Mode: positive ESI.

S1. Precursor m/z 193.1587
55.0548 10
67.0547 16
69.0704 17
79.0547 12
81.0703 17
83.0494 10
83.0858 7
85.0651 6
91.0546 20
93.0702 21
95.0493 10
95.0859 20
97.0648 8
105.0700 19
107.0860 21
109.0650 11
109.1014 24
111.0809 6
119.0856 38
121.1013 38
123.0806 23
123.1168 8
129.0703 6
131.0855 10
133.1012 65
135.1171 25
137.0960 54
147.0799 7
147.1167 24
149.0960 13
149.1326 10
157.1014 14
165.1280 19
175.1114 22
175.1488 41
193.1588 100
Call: The ion is C13H21O+. (p = 1.00). Observed at 7.8 min.
Assigned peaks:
- 55.0548 C4H7+ (C9H14O lost)
- 67.0547 C5H7+ (C8H14O lost)
- 69.0704 C5H9+ (C8H12O lost)
- 79.0547 C6H7+ (C7H14O lost)
- 81.0703 C6H9+ (C7H12O lost)
- 83.0494 C5H7O+ (C8H14 lost)
- 83.0858 C6H11+ (C7H10O lost)
- 85.0651 C5H9O+ (C8H12 lost)
- 91.0546 C7H7+ (C6H14O lost)
- 93.0702 C7H9+ (C6H12O lost)
- 95.0493 C6H7O+ (C7H14 lost)
- 95.0859 C7H11+ (C6H10O lost)
- 97.0648 C6H9O+ (C7H12 lost)
- 105.0700 C8H9+ (C5H12O lost)
- 107.0860 C8H11+ (C5H10O lost)
- 109.0650 C7H9O+ (C6H12 lost)
- 109.1014 C8H13+ (C5H8O lost)
- 111.0809 C7H11O+ (C6H10 lost)
- 119.0856 C9H11+ (C4H10O lost)
- 121.1013 C9H13+ (C4H8O lost)
- 123.0806 C8H11O+ (C5H10 lost)
- 123.1168 C9H15+ (C4H6O lost)
- 131.0855 C10H11+ (C3H10O lost)
- 133.1012 C10H13+ (C3H8O lost)
- 135.1171 C10H15+ (C3H6O lost)
- 137.0960 C9H13O+ (C4H8 lost)
- 147.1167 C11H15+ (C2H6O lost)
- 149.0960 C10H13O+ (C3H8 lost)
- 149.1326 C11H17+ (C2H4O lost)
- 165.1280 C11H17O+ (C2H4 lost)
- 175.1488 C13H19+ (H2O lost)
- 193.1588 C13H21O+ (precursor)

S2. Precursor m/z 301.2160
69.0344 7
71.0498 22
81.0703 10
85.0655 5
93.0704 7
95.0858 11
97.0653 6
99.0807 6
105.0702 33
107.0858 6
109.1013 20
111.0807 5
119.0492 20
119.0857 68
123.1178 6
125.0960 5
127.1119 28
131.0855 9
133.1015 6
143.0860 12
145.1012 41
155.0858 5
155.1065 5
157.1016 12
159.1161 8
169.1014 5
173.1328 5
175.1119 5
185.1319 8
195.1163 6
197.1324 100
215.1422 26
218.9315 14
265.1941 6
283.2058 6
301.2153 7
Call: Ion formula probably C20H29O2+. (p = 0.82). Observed at 7.8 min.
Assigned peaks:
- 69.0344 C4H5O+
- 71.0498 C4H7O+
- 81.0703 C6H9+
- 85.0655 C5H9O+
- 93.0704 C7H9+
- 95.0858 C7H11+
- 97.0653 C6H9O+
- 99.0807 C6H11O+
- 105.0702 C8H9+ (C12H20O2 lost)
- 107.0858 C8H11+ (C12H18O2 lost)
- 109.1013 C8H13+ (C12H16O2 lost)
- 111.0807 C7H11O+ (C13H18O lost)
- 119.0492 C8H7O+ (C12H22O lost)
- 119.0857 C9H11+ (C11H18O2 lost)
- 123.1178 C9H15+ (C11H14O2 lost)
- 125.0960 C8H13O+ (C12H16O lost)
- 127.1119 C8H15O+ (C12H14O lost)
- 131.0855 C10H11+ (C10H18O2 lost)
- 133.1015 C10H13+ (C10H16O2 lost)
- 143.0860 C11H11+ (C9H18O2 lost)
- 145.1012 C11H13+ (C9H16O2 lost)
- 155.0858 C12H11+ (C8H18O2 lost)
- 155.1065 C9H15O2+ (C11H14 lost)
- 157.1016 C12H13+ (C8H16O2 lost)
- 169.1014 C13H13+ (C7H16O2 lost)
- 173.1328 C13H17+ (C7H12O2 lost)
- 175.1119 C12H15O+ (C8H14O lost)
- 185.1319 C14H17+ (C6H12O2 lost)
- 197.1324 C15H17+ (C5H12O2 lost)
- 283.2058 C20H27O+ (H2O lost)
- 301.2153 C20H29O2+ (precursor)

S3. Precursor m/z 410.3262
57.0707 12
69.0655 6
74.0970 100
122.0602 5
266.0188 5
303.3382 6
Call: The ion is C24H44NO4+. (p = 0.97). Observed at 7.8 min.
Assigned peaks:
- 57.0707 C4H9+
- 74.0970 C4H12N+
- 122.0602 C7H8NO+

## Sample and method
Species: Calothrix sp. PCC 6303
Mass spectrometer: Q Exactive HF
Material: culture supernatant
Setting: shaking flask culture
Extract: solid phase extraction
Dataset: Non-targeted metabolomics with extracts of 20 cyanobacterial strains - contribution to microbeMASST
